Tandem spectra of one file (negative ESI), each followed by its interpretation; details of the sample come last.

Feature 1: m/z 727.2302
strong (>30%): 59.014 [C2H3O2-] 71.014 [C3H3O2-] 89.024 [C3H5O3-] 101.024 [C4H5O3-] 113.024 [C5H5O3-] 119.035 [C4H7O4-] 125.024 [C6H5O3-] 179.056 [C6H11O6-] 625.198 [C25H37O18-]
medium (5-30%): 57.035 [C3H5O-] 69.035 [C4H5O-] 73.029 [C3H5O2-] 85.030 [C4H5O2-] 87.009 [C3H3O3-] 95.014 [C5H3O2-] 97.030 [C5H5O2-] 124.017 131.035 [C5H7O4-] 143.035 [C6H7O4-] 161.046 [C6H9O5-] 221.067 [C8H13O7-] 383.119 [C14H23O12-] 485.151 [C18H29O15-]
weak (<5%): 83.014 99.009 [C4H3O3-] 323.099 341.110
Which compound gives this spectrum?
Ion formula C29H43O21-; adduct and structure open. CE 27.5.

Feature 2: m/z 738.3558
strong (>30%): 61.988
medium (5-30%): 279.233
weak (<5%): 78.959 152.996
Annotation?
Unknown. CE 27.5.

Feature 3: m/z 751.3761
strong (>30%): 57.035 [C3H5O-] 59.014 [C2H3O2-] 99.045 [C5H7O2-] 707.386 [C34H59O15- (loss of CO2)]
medium (5-30%): 71.014 [C3H3O2-] 85.029 [C4H5O2-] 101.024 [C4H5O3-] 113.024 [C5H5O3-] 125.024 [C6H5O3-] 485.310 [C26H45O8-] 503.323 [C26H47O9-] 521.333 [C26H49O10-] 545.334 [C28H49O10-] 563.344 [C28H51O11-]
weak (<5%): 73.029 [C3H5O2-] 83.014 [C4H3O2-] 359.282 708.389
Annotation?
Tentative composition C35H59O17-. CE 27.5.

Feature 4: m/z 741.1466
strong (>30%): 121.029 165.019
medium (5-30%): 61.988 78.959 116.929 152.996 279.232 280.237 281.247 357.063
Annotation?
No confident match or formula. CE 27.5.

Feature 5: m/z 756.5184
strong (>30%): 78.959 [O3P-] 152.996 [C3H6O5P-] 281.249 [C18H33O2-] 295.228 [C18H31O3-] 756.517 [C41H75NO9P- precursor]
medium (5-30%): 171.103 [C9H15O3-] 195.139 [C12H19O2-] 255.233 [C16H31O2-] 277.217 [C18H29O2-] 279.234
weak (<5%): 96.970 [H2O4P-] 113.097 116.929 256.237 280.238 296.230 297.244 [C18H33O3-]
What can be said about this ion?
Likely formula C41H76NO9P ([M-H]-, ion C41H75NO9P-). Likely class: Glycerophospholipids. CE 27.5.

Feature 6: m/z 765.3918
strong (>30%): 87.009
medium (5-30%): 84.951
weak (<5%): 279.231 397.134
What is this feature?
Not annotated. CE 27.5.

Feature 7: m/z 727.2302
strong (>30%): 59.014 [C2H3O2-] 71.014 [C3H3O2-] 89.024 [C3H5O3-] 101.024 [C4H5O3-] 113.024 [C5H5O3-] 119.035 [C4H7O4-] 125.024 [C6H5O3-] 179.056 [C6H11O6-] 625.198 [C25H37O18-]
medium (5-30%): 57.035 [C3H5O-] 69.035 [C4H5O-] 73.029 [C3H5O2-] 85.030 [C4H5O2-] 87.009 [C3H3O3-] 95.014 [C5H3O2-] 97.030 [C5H5O2-] 124.017 131.035 [C5H7O4-] 143.035 [C6H7O4-] 161.046 [C6H9O5-] 221.067 [C8H13O7-] 383.119 [C14H23O12-] 485.151 [C18H29O15-]
weak (<5%): 83.014 99.009 [C4H3O3-] 323.099 341.110
What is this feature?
Ion formula C29H43O21-; adduct and structure open. CE 27.5.

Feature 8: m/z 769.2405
strong (>30%): 57.035 [C3H5O-] 59.014 [C2H3O2-] 71.014 [C3H3O2-] 85.030 [C4H5O2-] 89.024 [C3H5O3-] 101.024 [C4H5O3-] 113.024 [C5H5O3-] 125.024 [C6H5O3-] 167.035 [C8H7O4-] 179.056 [C6H11O6-] 417.104 [C17H21O12-] 625.200
medium (5-30%): 72.993 [C2HO3-] 73.029 [C3H5O2-] 75.009 [C2H3O3-] 83.014 [C4H3O2-] 87.009 [C3H3O3-] 95.014 [C5H3O2-] 97.029 [C5H5O2-] 99.009 [C4H3O3-] 99.045 [C5H7O2-] 119.035 [C4H7O4-] 123.009 123.045 [C7H7O2-] 124.017 [C6H4O3-•] 131.035 [C5H7O4-] 138.032 139.040 [C7H7O3-] 143.035 [C6H7O4-] 161.046 [C6H9O5-] 221.067 [C8H13O7-] 249.062 [C9H13O8-] 485.153 607.188 [C25H35O17-] 667.211 769.247 [C31H45O22- precursor]
What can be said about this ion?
Likely formula C31H46O22 ([M-H]-, ion C31H45O22-). CE 27.5.

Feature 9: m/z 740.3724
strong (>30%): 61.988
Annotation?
No annotation. CE 27.5.

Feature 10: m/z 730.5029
strong (>30%): 78.959 [O3P-] 152.996 [C3H6O5P-] 255.233 [C16H31O2-] 730.503 [C39H73NO9P- precursor]
medium (5-30%): 256.236 271.228 [C16H31O3-] 279.233 [C18H31O2-]
weak (<5%): 96.970 225.222 474.264
Annotation?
C39H73NO9P- fits the precursor and fragments; [M-H]- of C39H74NO9P. Structure not assigned. CE 27.5.

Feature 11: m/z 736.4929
strong (>30%): 78.959 [O3P-] 152.996 [C3H6O5P-] 277.217 [C18H29O2-] 279.233 [C18H31O2-] 736.493 [C41H71NO8P- precursor]
weak (<5%): 96.969 [H2O4P-] 280.236
Best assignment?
Likely formula C41H72NO8P ([M-H]-, ion C41H71NO8P-). Likely class: Glycerophospholipids. CE 27.5.
Candidates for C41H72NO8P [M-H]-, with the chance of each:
  CCC=CCC=CCC=CCCCCCCCC(=O)OCC(O)COP(=O)(O)OCCNC(=O)CCCCCCCC=CCC=CCCCCC: 0.29
  other: 0.71

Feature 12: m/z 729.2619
strong (>30%): 121.029 [C7H5O2-] 249.061 [C9H13O8-] 371.098 [C16H19O10-]
medium (5-30%): 59.014 [C2H3O2-] 71.014 [C3H3O2-] 75.009 [C2H3O3-] 85.030 [C4H5O2-] 99.009 [C4H3O3-] 113.024 [C5H5O3-]
weak (<5%): 117.020 [C4H5O4-]
What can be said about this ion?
Ion formula C33H45O18-; adduct and structure open. Likely class: Prenol lipids. CE 27.5.

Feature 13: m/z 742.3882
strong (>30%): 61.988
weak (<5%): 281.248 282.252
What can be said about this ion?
Unknown. CE 27.5.

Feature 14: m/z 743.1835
strong (>30%): 335.056 [C19H11O6-] 425.088 [C22H17O9-] 545.130 [C26H25O13-]
medium (5-30%): 59.014 [C2H3O2-] 117.034 [C8H5O-] 173.024 215.035 [C12H7O4-] 305.046 306.054 307.062 [C18H11O5-] 365.066 [C20H13O7-]
weak (<5%): 185.024 187.040 [C11H7O3-] 189.019 217.014
What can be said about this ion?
Likely formula C35H36O18 ([M-H]-, ion C35H35O18-). CE 27.5.

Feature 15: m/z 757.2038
strong (>30%): 87.009 [C3H3O3-] 111.009 [C5H3O3-] 191.020 [C6H7O7-]
medium (5-30%): 85.029 [C4H5O2-] 129.019 [C5H5O4-] 173.009 [C6H5O6-]
weak (<5%): 57.035 [C3H5O-]
Annotation?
Level 4: C29H42O23 | [M-H]-. CE 27.5.

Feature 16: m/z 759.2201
strong (>30%): 115.004 [C4H3O4-] 133.014 [C4H5O5-]
medium (5-30%): 59.014 [C2H3O2-] 71.014 [C3H3O2-] 72.993 [C2HO3-] 89.024 [C3H5O3-] 295.103 [C11H19O9-]
weak (<5%): 101.024 132.030
What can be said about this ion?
The ion is best explained as C29H43O23-. CE 27.5.

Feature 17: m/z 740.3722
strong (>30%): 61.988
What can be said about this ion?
No annotation. CE 27.5.

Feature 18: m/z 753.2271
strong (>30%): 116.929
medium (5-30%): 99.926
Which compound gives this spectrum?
No annotation. CE 27.5.

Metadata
Organism listed for the study: Triticum aestivum
MS platform: Q Exactive
Project: Reference metabolome of Triticum aestivum, several tissues, redundant spectra removed
